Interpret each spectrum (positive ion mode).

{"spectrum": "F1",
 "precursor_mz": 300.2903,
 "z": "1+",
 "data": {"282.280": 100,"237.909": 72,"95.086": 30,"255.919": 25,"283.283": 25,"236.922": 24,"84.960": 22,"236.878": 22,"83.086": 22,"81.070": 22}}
The ion is C18H38NO2+. tR 0.2 min.
Annotated peaks: 282.280 = C18H36NO+ | 95.086 = C7H11+ | 83.086 = C6H11+ | 81.070 = C6H9+

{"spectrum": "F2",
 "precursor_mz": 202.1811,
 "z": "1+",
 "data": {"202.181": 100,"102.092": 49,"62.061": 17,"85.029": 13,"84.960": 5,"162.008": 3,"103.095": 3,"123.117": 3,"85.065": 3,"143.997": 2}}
Formula C11H23NO2, ion [M+H]+. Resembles 4-Hydroxy-1-(2-hydroxyethyl)-2,2,6,6-tetramethylpiperidine (C1(C)(C)CC(O)CC(C)(C)N1CCO) but not peak for peak; possibly an isomer. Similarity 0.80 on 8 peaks. tR 0.3 min.
Annotated peaks: 202.181 = C11H24NO2+ (precursor) | 123.117 = C9H15+ | 102.092 = C5H12NO+ | 85.065 = C5H9O+ | 62.061 = C2H8NO+

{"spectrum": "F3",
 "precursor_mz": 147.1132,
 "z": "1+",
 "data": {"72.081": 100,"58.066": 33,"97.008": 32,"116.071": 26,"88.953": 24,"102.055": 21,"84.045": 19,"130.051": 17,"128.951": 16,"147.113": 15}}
The ion is C6H15N2O2+. tR 0.4 min.
Annotated peaks: 147.113 = C6H15N2O2+ (precursor) | 116.071 = C5H10NO2+ | 102.055 = C4H8NO2+ | 84.045 = C4H6NO+ | 72.081 = C4H10N+ | 58.066 = C3H8N+

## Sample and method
Organism or sample type: Mus musculus
MS platform: Q Exactive
Preparation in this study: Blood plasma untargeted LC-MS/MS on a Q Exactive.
Material: blood plasma
Time: 10 weeks
Title: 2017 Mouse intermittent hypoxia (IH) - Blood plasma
